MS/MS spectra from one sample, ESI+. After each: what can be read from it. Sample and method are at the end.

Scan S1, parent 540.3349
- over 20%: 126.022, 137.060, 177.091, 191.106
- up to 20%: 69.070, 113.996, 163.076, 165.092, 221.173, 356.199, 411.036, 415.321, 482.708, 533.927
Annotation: The ion is C29H50NO6S+. Retention 6.4 min.
Peak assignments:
  m/z 126.022 C2H8NO3S+
  m/z 137.060 C8H9O2+
  m/z 163.076 C10H11O2+
  m/z 177.091 C11H13O2+
  m/z 191.106 C12H15O2+
  m/z 415.321 C27H43O3+
Chance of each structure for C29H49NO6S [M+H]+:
  0.14 Cc1cc(O)cc2c1OC(C)(CCCC(C)CCCC(C)CCCC(C)C(=O)NCCS(=O)(=O)O)CC2 (in silico)
  0.86 none of these

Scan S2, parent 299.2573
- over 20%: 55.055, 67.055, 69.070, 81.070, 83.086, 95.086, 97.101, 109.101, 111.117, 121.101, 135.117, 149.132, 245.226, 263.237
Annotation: The ion is C18H35O3+. Retention 6.4 min.
Peak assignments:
  m/z 55.055 C4H7+
  m/z 67.055 C5H7+
  m/z 69.070 C5H9+
  m/z 81.070 C6H9+
  m/z 83.086 C6H11+
  m/z 95.086 C7H11+
  m/z 97.101 C7H13+
  m/z 109.101 C8H13+
  m/z 111.117 C8H15+
  m/z 121.101 C9H13+
  m/z 135.117 C10H15+
  m/z 149.132 C11H17+
  m/z 245.226 C18H29+ loss of 3 H2O
  m/z 263.237 C18H31O+ loss of 2 H2O

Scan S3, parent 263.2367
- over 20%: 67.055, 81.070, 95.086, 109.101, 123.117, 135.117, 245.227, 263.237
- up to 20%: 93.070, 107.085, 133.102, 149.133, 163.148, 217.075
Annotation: The ion is C18H31O+. Retention 6.4 min.
Peak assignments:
  m/z 67.055 C5H7+
  m/z 81.070 C6H9+
  m/z 93.070 C7H9+
  m/z 95.086 C7H11+
  m/z 107.085 C8H11+
  m/z 109.101 C8H13+
  m/z 123.117 C9H15+
  m/z 133.102 C10H13+
  m/z 135.117 C10H15+
  m/z 149.133 C11H17+
  m/z 163.148 C12H19+
  m/z 245.227 C18H29+ loss of H2O
  m/z 263.237 precursor

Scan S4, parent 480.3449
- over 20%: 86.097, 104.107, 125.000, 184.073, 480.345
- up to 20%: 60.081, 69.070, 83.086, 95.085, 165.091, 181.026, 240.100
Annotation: The ion is C24H51NO6P+. Retention 6.4 min.
Peak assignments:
  m/z 60.081 C3H10N+
  m/z 86.097 C5H12N+
  m/z 104.107 C5H14NO+
  m/z 125.000 C2H6O4P+
  m/z 165.091 C10H13O2+
  m/z 181.026 C5H10O5P+
  m/z 184.073 C5H15NO4P+
  m/z 240.100 C8H19NO5P+
  m/z 480.345 precursor

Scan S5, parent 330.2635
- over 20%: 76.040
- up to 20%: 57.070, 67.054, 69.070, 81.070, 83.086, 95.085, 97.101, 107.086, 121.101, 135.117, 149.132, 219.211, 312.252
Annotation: C18H35NO4, seen as [M+H]+. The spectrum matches 3-hydroxyhexadecanoyl glycine, CCCCCCCCCCCCCC(O)CC(=O)NCC(=O)O (MSI level 2). Chain isomers are possible. Retention 6.5 min.
Peak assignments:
  m/z 57.070 C4H9+
  m/z 67.054 C5H7+
  m/z 69.070 C5H9+
  m/z 76.040 C2H6NO2+
  m/z 81.070 C6H9+
  m/z 83.086 C6H11+
  m/z 95.085 C7H11+
  m/z 97.101 C7H13+
  m/z 107.086 C8H11+
  m/z 121.101 C9H13+
  m/z 135.117 C10H15+
  m/z 149.132 C11H17+
  m/z 219.211 C16H27+

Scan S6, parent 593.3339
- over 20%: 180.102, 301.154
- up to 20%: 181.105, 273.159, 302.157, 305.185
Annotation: The ion is C33H45N4O6+. Retention 6.5 min.
Peak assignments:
  m/z 180.102 C10H14NO2+
  m/z 301.154 C17H21N2O3+

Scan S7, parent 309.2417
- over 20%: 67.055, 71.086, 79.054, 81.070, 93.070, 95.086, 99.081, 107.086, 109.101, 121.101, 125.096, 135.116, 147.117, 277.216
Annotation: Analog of FA 18:3;O; mass difference +14.0157, +CH2. Formula C19H32O3, [M+H]+. Reads as one more CH2 (methylated form or homolog). The formula is firmer than the structure. Retention 6.5 min.
Peak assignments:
  m/z 67.055 C5H7+
  m/z 71.086 C5H11+
  m/z 79.054 C6H7+
  m/z 81.070 C6H9+
  m/z 93.070 C7H9+
  m/z 95.086 C7H11+
  m/z 99.081 C6H11O+
  m/z 107.086 C8H11+
  m/z 109.101 C8H13+
  m/z 121.101 C9H13+
  m/z 125.096 C8H13O+
  m/z 135.116 C10H15+
  m/z 147.117 C11H15+
  m/z 277.216 C18H29O2+ loss of CH4O

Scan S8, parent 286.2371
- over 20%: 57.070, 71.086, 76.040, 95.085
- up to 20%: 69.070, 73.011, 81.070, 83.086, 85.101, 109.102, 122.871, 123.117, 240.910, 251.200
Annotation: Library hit: Gly-C14:0; C16H31NO3; [M+H]+; CCCCCCCCCCCCCC(=O)NCC(=O)O. Chain isomers are possible. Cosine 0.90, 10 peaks. Retention 6.5 min.
Peak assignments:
  m/z 57.070 C4H9+
  m/z 69.070 C5H9+
  m/z 71.086 C5H11+
  m/z 76.040 C2H6NO2+
  m/z 81.070 C6H9+
  m/z 83.086 C6H11+
  m/z 85.101 C6H13+
  m/z 95.085 C7H11+
  m/z 109.102 C8H13+
  m/z 123.117 C9H15+

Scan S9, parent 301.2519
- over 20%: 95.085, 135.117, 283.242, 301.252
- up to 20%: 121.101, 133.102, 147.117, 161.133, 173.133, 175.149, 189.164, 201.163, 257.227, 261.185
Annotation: The ion is C21H33O+. Retention 6.6 min.
Peak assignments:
  m/z 95.085 C7H11+
  m/z 121.101 C9H13+
  m/z 133.102 C10H13+
  m/z 135.117 C10H15+
  m/z 147.117 C11H15+
  m/z 161.133 C12H17+
  m/z 173.133 C13H17+
  m/z 175.149 C13H19+
  m/z 189.164 C14H21+
  m/z 257.227 C19H29+ loss of C2H4O
  m/z 283.242 C21H31+ loss of H2O
  m/z 301.252 precursor

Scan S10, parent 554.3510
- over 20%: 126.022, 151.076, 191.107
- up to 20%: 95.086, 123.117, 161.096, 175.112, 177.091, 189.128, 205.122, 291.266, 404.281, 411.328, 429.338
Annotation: The ion is C30H52NO6S+. Likely class: Prenol lipids. Retention 6.6 min.
Peak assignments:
  m/z 126.022 C2H8NO3S+
  m/z 151.076 C9H11O2+
  m/z 161.096 C11H13O+
  m/z 175.112 C12H15O+
  m/z 177.091 C11H13O2+
  m/z 189.128 C13H17O+
  m/z 191.107 C12H15O2+
  m/z 205.122 C13H17O2+

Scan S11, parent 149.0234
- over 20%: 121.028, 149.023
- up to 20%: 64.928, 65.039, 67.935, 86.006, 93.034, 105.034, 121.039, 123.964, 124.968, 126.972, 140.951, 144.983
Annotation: The ion is C8H5O3+. Retention 6.6 min.
Peak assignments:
  m/z 65.039 C5H5+ loss of C3O3
  m/z 93.034 C6H5O+ loss of C2O2
  m/z 105.034 C7H5O+ loss of CO2
  m/z 121.028 C7H5O2+ loss of CO
  m/z 149.023 precursor

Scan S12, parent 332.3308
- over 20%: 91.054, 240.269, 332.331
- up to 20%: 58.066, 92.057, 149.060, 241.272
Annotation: The ion is C23H42N+. Retention 6.7 min.
Peak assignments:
  m/z 58.066 C3H8N+
  m/z 91.054 C7H7+
  m/z 240.269 C16H34N+ loss of C7H8
  m/z 332.331 precursor

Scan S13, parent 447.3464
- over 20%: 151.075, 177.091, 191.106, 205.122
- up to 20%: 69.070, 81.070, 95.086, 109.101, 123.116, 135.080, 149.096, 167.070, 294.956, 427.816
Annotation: The ion is C28H47O4+. Retention 6.7 min.
Peak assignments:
  m/z 69.070 C5H9+
  m/z 81.070 C6H9+
  m/z 95.086 C7H11+
  m/z 109.101 C8H13+
  m/z 135.080 C9H11O+
  m/z 149.096 C10H13O+
  m/z 151.075 C9H11O2+
  m/z 167.070 C9H11O3+
  m/z 177.091 C11H13O2+
  m/z 191.106 C12H15O2+
  m/z 205.122 C13H17O2+

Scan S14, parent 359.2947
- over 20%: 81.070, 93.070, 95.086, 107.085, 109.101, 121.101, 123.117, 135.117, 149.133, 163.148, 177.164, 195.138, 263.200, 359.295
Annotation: The ion is C24H39O2+. Retention 6.7 min.
Peak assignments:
  m/z 81.070 C6H9+
  m/z 93.070 C7H9+
  m/z 95.086 C7H11+
  m/z 107.085 C8H11+
  m/z 109.101 C8H13+
  m/z 121.101 C9H13+
  m/z 123.117 C9H15+
  m/z 135.117 C10H15+
  m/z 149.133 C11H17+
  m/z 163.148 C12H19+
  m/z 177.164 C13H21+
  m/z 195.138 C12H19O2+
  m/z 263.200 C17H27O2+ loss of C7H12
  m/z 359.295 precursor

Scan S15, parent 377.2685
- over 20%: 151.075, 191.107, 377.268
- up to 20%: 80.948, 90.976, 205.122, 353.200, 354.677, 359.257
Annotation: The ion is C23H37O4+. Retention 6.8 min.
Peak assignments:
  m/z 151.075 C9H11O2+
  m/z 191.107 C12H15O2+
  m/z 205.122 C13H17O2+
  m/z 359.257 C23H35O3+ loss of H2O
  m/z 377.268 precursor

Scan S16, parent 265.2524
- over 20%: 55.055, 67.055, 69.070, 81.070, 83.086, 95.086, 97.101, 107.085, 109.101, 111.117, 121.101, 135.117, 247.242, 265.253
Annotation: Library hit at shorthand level: FA 18:1 | C18H34O2 | [M+H-H2O]+. Double-bond position and branching are not determined. Retention 6.9 min.
Peak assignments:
  m/z 55.055 C4H7+
  m/z 67.055 C5H7+
  m/z 69.070 C5H9+
  m/z 81.070 C6H9+
  m/z 83.086 C6H11+
  m/z 95.086 C7H11+
  m/z 97.101 C7H13+
  m/z 107.085 C8H11+
  m/z 109.101 C8H13+
  m/z 111.117 C8H15+
  m/z 121.101 C9H13+
  m/z 135.117 C10H15+
  m/z 247.242 C18H31+ loss of H2O
  m/z 265.253 precursor

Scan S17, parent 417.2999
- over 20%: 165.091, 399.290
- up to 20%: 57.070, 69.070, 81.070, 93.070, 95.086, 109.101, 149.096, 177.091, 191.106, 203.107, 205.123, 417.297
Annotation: The ion is C26H41O4+. Retention 6.9 min.
Peak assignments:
  m/z 69.070 C5H9+
  m/z 81.070 C6H9+
  m/z 93.070 C7H9+
  m/z 95.086 C7H11+
  m/z 109.101 C8H13+
  m/z 149.096 C10H13O+
  m/z 165.091 C10H13O2+
  m/z 177.091 C11H13O2+
  m/z 191.106 C12H15O2+
  m/z 203.107 C13H15O2+
  m/z 205.123 C13H17O2+
  m/z 399.290 C26H39O3+ loss of H2O
  m/z 417.297 precursor

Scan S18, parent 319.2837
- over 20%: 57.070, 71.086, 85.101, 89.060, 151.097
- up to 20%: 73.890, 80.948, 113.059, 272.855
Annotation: [M+H]+, C18H38O4, CCCCCCCCCCCCOCCOCCOCCO, Triethylene Glycol Monododecyl Ether [level 2] Chain isomers are possible. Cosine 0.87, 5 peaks. Retention 7.1 min.
Peak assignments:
  m/z 57.070 C4H9+
  m/z 71.086 C5H11+
  m/z 85.101 C6H13+
  m/z 151.097 C6H15O4+

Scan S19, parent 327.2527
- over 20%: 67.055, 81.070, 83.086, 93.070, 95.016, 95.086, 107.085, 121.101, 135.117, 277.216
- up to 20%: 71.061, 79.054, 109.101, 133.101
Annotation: The ion is C19H35O4+. Retention 7.1 min.
Peak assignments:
  m/z 67.055 C5H7+
  m/z 79.054 C6H7+
  m/z 81.070 C6H9+
  m/z 83.086 C6H11+
  m/z 93.070 C7H9+
  m/z 95.086 C7H11+
  m/z 107.085 C8H11+
  m/z 109.101 C8H13+
  m/z 121.101 C9H13+
  m/z 133.101 C10H13+
  m/z 135.117 C10H15+
  m/z 277.216 C18H29O2+ loss of CH6O2

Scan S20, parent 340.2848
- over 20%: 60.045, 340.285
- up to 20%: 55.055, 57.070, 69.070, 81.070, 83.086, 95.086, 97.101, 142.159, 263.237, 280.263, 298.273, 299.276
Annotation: C20H38NO3+; most likely C20H37NO3 as [M+H]+. No structure assigned. Retention 7.2 min.
Peak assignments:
  m/z 55.055 C4H7+
  m/z 57.070 C4H9+
  m/z 60.045 C2H6NO+
  m/z 69.070 C5H9+
  m/z 81.070 C6H9+
  m/z 83.086 C6H11+
  m/z 95.086 C7H11+
  m/z 97.101 C7H13+
  m/z 142.159 C9H20N+
  m/z 263.237 C18H31O+ loss of C2H7NO2
  m/z 280.263 C18H34NO+ loss of C2H4O2
  m/z 298.273 C18H36NO2+ loss of C2H2O
  m/z 340.285 precursor

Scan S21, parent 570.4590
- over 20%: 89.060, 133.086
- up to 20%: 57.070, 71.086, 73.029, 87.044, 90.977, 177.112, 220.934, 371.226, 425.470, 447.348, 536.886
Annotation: C29H64NO9+; most likely C29H60O9 as [M+NH4]+. No structure assigned. Retention 7.2 min.
Peak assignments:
  m/z 57.070 C4H9+
  m/z 89.060 C4H9O2+
  m/z 133.086 C6H13O3+
  m/z 177.112 C8H17O4+
Chance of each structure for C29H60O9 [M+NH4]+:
  0.26 CCCCCCCCCCCC(C)OCCOCCOCCOCCOCCOCCOCCOCCO
  0.14 CCCCCCCCCCCCCOCCOCCOCCOCCOCCOCCOCCOCCO
  0.04 CCCCCCCCCCC(CC)OCCOCCOCCOCCOCCOCCOCCOCCO (in silico)
  0.03 CCCCCCC(CCCCCC)OCCOCCOCCOCCOCCOCCOCCOCCO (in silico)
  0.53 none of these

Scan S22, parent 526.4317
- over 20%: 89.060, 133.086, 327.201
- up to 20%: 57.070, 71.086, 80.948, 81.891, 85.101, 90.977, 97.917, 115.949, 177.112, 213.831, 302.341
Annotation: C27H60NO8+; most likely C27H56O8 as [M+NH4]+. No structure assigned. Retention 7.3 min.
Peak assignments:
  m/z 57.070 C4H9+
  m/z 71.086 C5H11+
  m/z 327.201 C14H31O8+
Chance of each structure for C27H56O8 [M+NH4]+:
  0.19 CCCCCCCCCCCCCOCCOCCOCCOCCOCCOCCOCCO
  0.10 CCCCCCCCCCCC(C)OCCOCCOCCOCCOCCOCCOCCO (in silico)
  0.71 none of these

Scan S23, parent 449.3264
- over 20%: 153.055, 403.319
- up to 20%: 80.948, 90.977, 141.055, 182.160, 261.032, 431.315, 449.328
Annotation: The ion is C27H45O5+. Retention 7.5 min.
Peak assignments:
  m/z 153.055 C8H9O3+
  m/z 403.319 C26H43O3+ loss of CH2O2
  m/z 431.315 C27H43O4+ loss of H2O
  m/z 449.328 precursor

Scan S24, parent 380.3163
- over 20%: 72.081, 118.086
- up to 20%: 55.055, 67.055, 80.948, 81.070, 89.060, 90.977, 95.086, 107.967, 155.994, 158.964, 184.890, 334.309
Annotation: C23H42NO3+; most likely C23H41NO3 as [M+H]+. No structure assigned. Retention 7.6 min.
Peak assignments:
  m/z 55.055 C4H7+
  m/z 72.081 C4H10N+
  m/z 81.070 C6H9+
  m/z 95.086 C7H11+
  m/z 118.086 C5H12NO2+

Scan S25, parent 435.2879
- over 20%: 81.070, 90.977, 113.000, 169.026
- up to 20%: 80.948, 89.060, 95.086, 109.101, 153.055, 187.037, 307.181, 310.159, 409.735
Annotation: C22H44O6P+; most likely C22H43O6P as [M+H]+. No structure assigned. Retention 7.7 min.
Peak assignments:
  m/z 81.070 C6H9+
  m/z 95.086 C7H11+
  m/z 109.101 C8H13+
  m/z 113.000 CH6O4P+
  m/z 153.055 C8H9O3+
  m/z 169.026 C4H10O5P+
  m/z 187.037 C4H12O6P+
Chance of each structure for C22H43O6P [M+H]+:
  0.15 CCCCCCCCC=CCCCCCCC=COCC(O)COP(=O)(O)OC (in silico)
  0.85 none of these

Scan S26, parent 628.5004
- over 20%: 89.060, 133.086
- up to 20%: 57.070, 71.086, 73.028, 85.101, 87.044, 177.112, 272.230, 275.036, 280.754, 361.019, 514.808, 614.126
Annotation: C32H70NO10+; most likely C32H66O10 as [M+NH4]+. No structure assigned. Retention 7.7 min.
Peak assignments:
  m/z 57.070 C4H9+
  m/z 71.086 C5H11+
  m/z 73.028 C3H5O2+
  m/z 85.101 C6H13+
  m/z 87.044 C4H7O2+
  m/z 89.060 C4H9O2+
  m/z 133.086 C6H13O3+
  m/z 177.112 C8H17O4+
Chance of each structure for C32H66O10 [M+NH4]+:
  0.50 CCCCCCCCCCCCCCOCCOCCOCCOCCOCCOCCOCCOCCOCCO
  0.50 none of these

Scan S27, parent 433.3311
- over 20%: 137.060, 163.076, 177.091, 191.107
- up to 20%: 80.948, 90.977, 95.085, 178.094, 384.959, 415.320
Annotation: The ion is C27H45O4+. Likely class: Prenol lipids. Retention 7.9 min.
Peak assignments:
  m/z 137.060 C8H9O2+
  m/z 163.076 C10H11O2+
  m/z 177.091 C11H13O2+
  m/z 191.107 C12H15O2+
  m/z 415.320 C27H43O3+ loss of H2O

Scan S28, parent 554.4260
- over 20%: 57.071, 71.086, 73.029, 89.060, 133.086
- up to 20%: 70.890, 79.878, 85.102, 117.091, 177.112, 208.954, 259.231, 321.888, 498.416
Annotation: C28H60NO9+; most likely C28H56O9 as [M+NH4]+. No structure assigned. Retention 7.9 min.
Peak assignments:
  m/z 57.071 C4H9+
  m/z 71.086 C5H11+
  m/z 73.029 C3H5O2+
  m/z 85.102 C6H13+
  m/z 89.060 C4H9O2+
  m/z 117.091 C6H13O2+
  m/z 133.086 C6H13O3+
  m/z 177.112 C8H17O4+
Chance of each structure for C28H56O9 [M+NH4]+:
  0.25 CCCCCCCCCCCCCC(=O)OCCOCCOCCOCCOCCOCCOCCO
  0.75 none of these

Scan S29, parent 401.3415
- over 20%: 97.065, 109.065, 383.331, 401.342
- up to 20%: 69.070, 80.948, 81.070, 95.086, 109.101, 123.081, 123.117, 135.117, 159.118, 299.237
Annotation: The ion is C27H45O2+. Retention 7.9 min.
Peak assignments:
  m/z 69.070 C5H9+
  m/z 81.070 C6H9+
  m/z 95.086 C7H11+
  m/z 97.065 C6H9O+
  m/z 109.065 C7H9O+
  m/z 109.101 C8H13+
  m/z 123.081 C8H11O+
  m/z 123.117 C9H15+
  m/z 135.117 C10H15+
  m/z 159.118 C12H15+
  m/z 299.237 C21H31O+
  m/z 383.331 C27H43O+ loss of H2O
  m/z 401.342 precursor

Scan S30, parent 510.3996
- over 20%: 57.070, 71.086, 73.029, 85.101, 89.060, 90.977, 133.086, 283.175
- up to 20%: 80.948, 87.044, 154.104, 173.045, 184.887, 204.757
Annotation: C26H56NO8+; most likely C26H52O8 as [M+NH4]+. No structure assigned. Retention 7.9 min.
Peak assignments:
  m/z 57.070 C4H9+
  m/z 71.086 C5H11+
  m/z 73.029 C3H5O2+
  m/z 85.101 C6H13+
  m/z 87.044 C4H7O2+
  m/z 89.060 C4H9O2+
  m/z 133.086 C6H13O3+
  m/z 173.045 C7H9O5+
  m/z 283.175 C12H27O7+
Chance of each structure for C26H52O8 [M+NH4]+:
  0.05 CCCCCCCCCCCCCOCCOCCOCCOCCOCCOCCOC=O (in silico)
  0.05 CCCCCCCCCCCCCC(=O)OCCOCCOCCOCCOCCOCCO
  0.90 none of these

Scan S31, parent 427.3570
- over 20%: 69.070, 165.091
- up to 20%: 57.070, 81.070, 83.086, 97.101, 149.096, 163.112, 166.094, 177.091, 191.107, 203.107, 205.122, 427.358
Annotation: The ion is C29H47O2+. Retention 8.0 min.
Peak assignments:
  m/z 57.070 C4H9+
  m/z 69.070 C5H9+
  m/z 81.070 C6H9+
  m/z 83.086 C6H11+
  m/z 97.101 C7H13+
  m/z 149.096 C10H13O+
  m/z 163.112 C11H15O+
  m/z 165.091 C10H13O2+
  m/z 177.091 C11H13O2+
  m/z 191.107 C12H15O2+
  m/z 203.107 C13H15O2+
  m/z 205.122 C13H17O2+
  m/z 427.358 precursor

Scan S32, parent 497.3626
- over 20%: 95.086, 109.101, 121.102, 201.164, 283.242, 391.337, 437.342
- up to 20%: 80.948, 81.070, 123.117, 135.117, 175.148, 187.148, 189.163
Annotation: The ion is C32H49O4+. Retention 8.1 min.
Peak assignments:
  m/z 81.070 C6H9+
  m/z 95.086 C7H11+
  m/z 109.101 C8H13+
  m/z 121.102 C9H13+
  m/z 123.117 C9H15+
  m/z 135.117 C10H15+
  m/z 175.148 C13H19+
  m/z 187.148 C14H19+
  m/z 189.163 C14H21+
  m/z 201.164 C15H21+
  m/z 283.242 C21H31+
  m/z 391.337 C29H43+
  m/z 437.342 C30H45O2+ loss of C2H4O2

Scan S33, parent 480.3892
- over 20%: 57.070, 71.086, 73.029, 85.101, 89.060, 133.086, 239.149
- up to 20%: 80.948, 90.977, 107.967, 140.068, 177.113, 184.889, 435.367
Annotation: C25H54NO7+; most likely C25H50O7 as [M+NH4]+. No structure assigned. Retention 8.3 min.
Peak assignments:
  m/z 57.070 C4H9+
  m/z 71.086 C5H11+
  m/z 73.029 C3H5O2+
  m/z 85.101 C6H13+
  m/z 239.149 C10H23O6+
  m/z 435.367 C24H51O6+ loss of CH3NO
Chance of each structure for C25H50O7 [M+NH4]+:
  0.11 CCCCCCCCCCCCCCOCCOCCOCCOCCOCCOC=O (in silico)
  0.05 CCCCCCCCCCCCCOCCOCCOCCOCCOCCOC(C)=O
  0.84 none of these

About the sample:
Organism or sample type: Mus musculus
Mass spectrometer: Q Exactive
Preparation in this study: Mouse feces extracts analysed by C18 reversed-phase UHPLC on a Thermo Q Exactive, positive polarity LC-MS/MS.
This injection: medium: high-fat diet; genotype: Fpr1 knockout; material: feces
Study: SEED - Fpr1
Keywords: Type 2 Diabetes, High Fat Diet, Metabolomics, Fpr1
